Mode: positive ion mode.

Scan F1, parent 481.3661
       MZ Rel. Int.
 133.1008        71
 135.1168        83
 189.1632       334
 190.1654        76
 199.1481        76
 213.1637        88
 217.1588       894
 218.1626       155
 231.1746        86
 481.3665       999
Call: Composition C32H49O3+; not identified further. Elutes at 7.9 min.
Peaks:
481.3665 C32H49O3+ precursor
231.1746 C16H23O+
217.1588 C15H21O+
213.1637 C16H21+
199.1481 C15H19+
189.1632 C14H21+

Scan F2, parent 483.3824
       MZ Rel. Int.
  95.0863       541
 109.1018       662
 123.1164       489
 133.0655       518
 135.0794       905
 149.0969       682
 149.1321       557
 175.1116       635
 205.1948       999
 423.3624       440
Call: C32H51O3+; most likely C32H50O3 as [M+H]+. No structure assigned. Elutes at 8.1 min.
Peaks:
423.3624 C30H47O+ (loss of C2H4O2)
205.1948 C15H25+
175.1116 C12H15O+
149.1321 C11H17+
149.0969 C10H13O+
135.0794 C9H11O+
133.0655 C9H9O+
123.1164 C9H15+
109.1018 C8H13+
95.0863 C7H11+

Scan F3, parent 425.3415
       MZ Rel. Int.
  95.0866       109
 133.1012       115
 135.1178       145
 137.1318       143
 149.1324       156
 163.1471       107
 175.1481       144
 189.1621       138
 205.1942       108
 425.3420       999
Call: Composition C29H45O2+; not identified further. Elutes at 8.1 min.
Ranked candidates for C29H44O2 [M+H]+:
alpha-Tocotrienol, CC(C)=CCCC(C)=CCCC(C)=CCCC1(C)CCc2c(C)c(O)c(C)c(C)c2O1, p=0.06
CC(C)C1=C2C3CCC4C(C)(CCC5C(C)(C)CCCC54C)C3CCC2(C=O)CC1=O, p=0.05
something else, p=0.89
Peaks:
425.3420 C29H45O2+ precursor
205.1942 C15H25+
175.1481 C13H19+
163.1471 C12H19+
149.1324 C11H17+
137.1318 C10H17+

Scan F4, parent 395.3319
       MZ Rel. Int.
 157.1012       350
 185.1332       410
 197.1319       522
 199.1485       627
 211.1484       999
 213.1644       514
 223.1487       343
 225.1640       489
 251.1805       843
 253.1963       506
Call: Composition C28H43O+; not identified further. Elutes at 8.1 min.
Ranked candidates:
Cerevisterol, CC(C)C(C)C=CC(C)C1CCC2C3=CC(O)C4(O)CC(O)CCC4(C)C3CCC21C as [M+H-2H2O]+, p=0.17
ergosta-5,7,22,24(28)-tetraen-3beta-ol, C=C(C=CC(C)C1CCC2C3=CC=C4CC(O)CCC4(C)C3CCC21C)C(C)C as [M+H]+, p=0.14
2beta,3beta,12alpha-trihydroxyergosta-7,22-diene, CC(C)C(C)C=CC(C)C1CCC2C3=CCC4CC(O)C(O)CC4(C)C3CC(O)C21C as [M+H-2H2O]+, p=0.06
something else, p=0.63
Peaks:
251.1805 C19H23+
225.1640 C17H21+
223.1487 C17H19+
213.1644 C16H21+
211.1484 C16H19+
199.1485 C15H19+
197.1319 C15H17+
185.1332 C14H17+
157.1012 C12H13+

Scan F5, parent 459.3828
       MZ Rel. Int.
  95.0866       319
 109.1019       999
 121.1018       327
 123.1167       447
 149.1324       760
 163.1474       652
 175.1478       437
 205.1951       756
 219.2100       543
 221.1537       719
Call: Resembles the [M+H]+ spectrum of Alpha-Boswellic acid (CC1(C)CCC2(C)CCC3(C)C(=CCC4C5(C)CCC(O)C(C)(C(=O)O)C5CCC43C)C2C1, m/z 457.3676); the precursor differs by +H2. 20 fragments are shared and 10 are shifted. So [M+H]+ of C30H50O3. The formula is firmer than the structure. Elutes at 8.4 min.
Peaks:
221.1537 C14H21O2+
219.2100 C16H27+
205.1951 C15H25+
175.1478 C13H19+
163.1474 C12H19+
149.1324 C11H17+
123.1167 C9H15+
109.1019 C8H13+

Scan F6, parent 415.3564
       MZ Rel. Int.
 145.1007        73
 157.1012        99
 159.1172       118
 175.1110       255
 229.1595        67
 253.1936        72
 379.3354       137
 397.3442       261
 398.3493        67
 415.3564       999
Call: Composition C28H47O2+; not identified further. Elutes at 8.4 min.
Peaks:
415.3564 C28H47O2+ precursor
397.3442 C28H45O+ (loss of H2O)
379.3354 C28H43+ (loss of 2 H2O)
229.1595 C16H21O+
175.1110 C12H15O+
159.1172 C12H15+
157.1012 C12H13+

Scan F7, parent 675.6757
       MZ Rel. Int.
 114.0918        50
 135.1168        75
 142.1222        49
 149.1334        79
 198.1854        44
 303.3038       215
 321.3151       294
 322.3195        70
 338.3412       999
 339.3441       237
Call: Composition C44H87N2O2+; not identified further. Elutes at 8.4 min.
Peaks:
338.3412 C22H44NO+
321.3151 C22H41O+
303.3038 C22H39+
198.1854 C12H24NO+
142.1222 C8H16NO+
114.0918 C6H12NO+

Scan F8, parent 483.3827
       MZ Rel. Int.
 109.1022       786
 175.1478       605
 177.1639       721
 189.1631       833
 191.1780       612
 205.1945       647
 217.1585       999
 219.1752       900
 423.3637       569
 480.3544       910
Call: C32H51O3+; most likely C32H50O3 as [M+H]+. No structure assigned. Likely class: Prenol lipids. Elutes at 8.5 min.
Peaks:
423.3637 C30H47O+ (loss of C2H4O2)
219.1752 C15H23O+
217.1585 C15H21O+
205.1945 C15H25+
189.1631 C14H21+
177.1639 C13H21+
175.1478 C13H19+

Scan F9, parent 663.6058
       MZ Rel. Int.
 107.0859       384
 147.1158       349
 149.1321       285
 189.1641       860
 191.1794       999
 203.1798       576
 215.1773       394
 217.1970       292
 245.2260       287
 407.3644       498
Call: Composition C46H79O2+; not identified further. Elutes at 8.5 min.
Peaks:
245.2260 C18H29+
203.1798 C15H23+
191.1794 C14H23+
189.1641 C14H21+
149.1321 C11H17+
107.0859 C8H11+

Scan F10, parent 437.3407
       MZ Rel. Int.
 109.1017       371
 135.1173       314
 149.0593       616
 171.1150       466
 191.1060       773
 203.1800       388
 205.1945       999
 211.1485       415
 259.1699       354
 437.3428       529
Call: Composition C30H45O2+; not identified further. Elutes at 8.6 min.
Peaks:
437.3428 C30H45O2+ precursor
259.1699 C17H23O2+
211.1485 C16H19+
205.1945 C15H25+
203.1800 C15H23+
191.1060 C12H15O2+
149.0593 C9H9O2+
109.1017 C8H13+

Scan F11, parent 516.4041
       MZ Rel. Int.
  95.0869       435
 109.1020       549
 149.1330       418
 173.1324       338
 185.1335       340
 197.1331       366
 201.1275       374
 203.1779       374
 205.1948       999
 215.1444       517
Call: C32H54NO4+; most likely C32H50O4 as [M+NH4]+. No structure assigned. Elutes at 8.7 min.
Peaks:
205.1948 C15H25+
201.1275 C14H17O+
197.1331 C15H17+
173.1324 C13H17+
149.1330 C11H17+
109.1020 C8H13+

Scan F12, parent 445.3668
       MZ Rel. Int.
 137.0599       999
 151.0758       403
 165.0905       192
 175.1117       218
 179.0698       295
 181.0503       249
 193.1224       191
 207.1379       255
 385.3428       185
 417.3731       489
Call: Ion formula probably C29H49O3+. Elutes at 8.8 min.
Peaks:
417.3731 C28H49O2+ (loss of CO)
207.1379 C13H19O2+
193.1224 C12H17O2+
179.0698 C10H11O3+
175.1117 C12H15O+
165.0905 C10H13O2+
151.0758 C9H11O2+
137.0599 C8H9O2+

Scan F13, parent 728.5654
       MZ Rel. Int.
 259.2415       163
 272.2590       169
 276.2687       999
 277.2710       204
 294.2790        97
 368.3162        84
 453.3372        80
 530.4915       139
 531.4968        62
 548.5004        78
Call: Lipid HexCer 35:2;O3 (C41H77NO9, [M+H]+); chains and positions are not fixed. Elutes at 8.8 min.
Peaks:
548.5004 C35H66NO3+
530.4915 C35H64NO2+
368.3162 C22H42NO3+
294.2790 C19H36NO+
276.2687 C19H34N+
272.2590 C16H34NO2+
259.2415 C19H31+

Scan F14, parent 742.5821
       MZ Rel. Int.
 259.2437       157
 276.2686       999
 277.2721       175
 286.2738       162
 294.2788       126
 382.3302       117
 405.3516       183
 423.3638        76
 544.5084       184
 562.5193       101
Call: Lipid HexCer 36:2;O3 (C42H79NO9, [M+H]+); chains and positions are not fixed. Elutes at 9.1 min.
Peaks:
562.5193 C36H68NO3+
544.5084 C36H66NO2+
405.3516 C30H45+
382.3302 C23H44NO3+
294.2788 C19H36NO+
286.2738 C17H36NO2+
276.2686 C19H34N+

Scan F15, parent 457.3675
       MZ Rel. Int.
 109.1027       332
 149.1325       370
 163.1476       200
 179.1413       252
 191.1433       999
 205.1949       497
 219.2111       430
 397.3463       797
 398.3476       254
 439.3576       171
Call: Composition C30H49O3+; not identified further. Elutes at 9.1 min.
Peaks:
439.3576 C30H47O2+ (loss of H2O)
397.3463 C28H45O+ (loss of C2H4O2)
219.2111 C16H27+
205.1949 C15H25+
191.1433 C13H19O+
163.1476 C12H19+
149.1325 C11H17+

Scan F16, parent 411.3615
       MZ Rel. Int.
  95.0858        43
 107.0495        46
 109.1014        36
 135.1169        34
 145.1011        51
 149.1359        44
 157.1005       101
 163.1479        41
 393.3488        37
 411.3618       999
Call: Composition C29H47O+; not identified further. Elutes at 9.2 min.
Ranked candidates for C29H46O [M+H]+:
C=C(C(C)C)C1CC1C(C)C1CCC2C3CC=C4CC(O)CCC4(C)C3CCC12C, p=0.15
Stigmasta-7,22E,25-trien-3beta-ol, C=C(C)C(C=CC(C)C1CCC2C3=CCC4CC(O)CCC4(C)C3CCC21C)CC, p=0.10
CC=C(CCC(C)C1CCC2C3CC(=O)C4CC=CCC4(C)C3CCC12C)C(C)C, p=0.06
22-Dehydroclerosterol, C=C(C)C(C=CC(C)C1CCC2C3CC=C4CC(O)CCC4(C)C3CCC12C)CC, p=0.04
C=C(CCC(C)C1CC1C)C1CCC2C3CC=C4CC(O)CCC4(C)C3CCC12C, p=0.04
something else, p=0.61
Peaks:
411.3618 C29H47O+ precursor
163.1479 C12H19+
157.1005 C12H13+
109.1014 C8H13+
107.0495 C7H7O+
95.0858 C7H11+

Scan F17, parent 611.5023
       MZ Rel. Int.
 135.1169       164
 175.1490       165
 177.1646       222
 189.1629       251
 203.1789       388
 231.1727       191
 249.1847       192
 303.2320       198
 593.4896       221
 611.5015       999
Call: Composition C40H67O4+; not identified further. Elutes at 9.3 min.
Peaks:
611.5015 C40H67O4+ precursor
593.4896 C40H65O3+ (loss of H2O)
303.2320 C20H31O2+
249.1847 C16H25O2+
203.1789 C15H23+
189.1629 C14H21+
177.1646 C13H21+

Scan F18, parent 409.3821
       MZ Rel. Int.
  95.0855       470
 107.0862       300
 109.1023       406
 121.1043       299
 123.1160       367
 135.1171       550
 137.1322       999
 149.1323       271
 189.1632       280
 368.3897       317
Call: Composition C30H49+; not identified further. Elutes at 9.5 min.
Peaks:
189.1632 C14H21+
149.1323 C11H17+
137.1322 C10H17+
123.1160 C9H15+
107.0862 C8H11+
95.0855 C7H11+

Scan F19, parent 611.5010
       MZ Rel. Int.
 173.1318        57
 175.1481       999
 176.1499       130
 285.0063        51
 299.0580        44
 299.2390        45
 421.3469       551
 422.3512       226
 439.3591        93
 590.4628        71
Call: Composition C40H67O4+; not identified further. Elutes at 10.2 min.
Peaks:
421.3469 C30H45O+
175.1481 C13H19+
173.1318 C13H17+

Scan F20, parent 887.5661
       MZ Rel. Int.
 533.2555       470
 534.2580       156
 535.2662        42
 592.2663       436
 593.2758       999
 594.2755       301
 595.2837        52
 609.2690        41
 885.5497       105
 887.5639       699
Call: C55H75N4O6+; most likely C55H74N4O6 as [M+H]+. No structure assigned. Elutes at 10.2 min.
Peaks:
887.5639 C55H75N4O6+ precursor
609.2690 C35H37N4O6+
593.2758 C35H37N4O5+
592.2663 C37H38NO6+
533.2555 C33H33N4O3+

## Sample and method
Organism or sample type: Atta texana
Instrument: maXis
Study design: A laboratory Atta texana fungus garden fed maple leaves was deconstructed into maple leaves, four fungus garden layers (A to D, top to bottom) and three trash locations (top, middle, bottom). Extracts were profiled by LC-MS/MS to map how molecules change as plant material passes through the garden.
Extract: dichloromethane-methanol (2:1)
Method: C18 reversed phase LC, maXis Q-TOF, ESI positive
Material: fungus garden
Setting: fungus garden layer D
Dataset: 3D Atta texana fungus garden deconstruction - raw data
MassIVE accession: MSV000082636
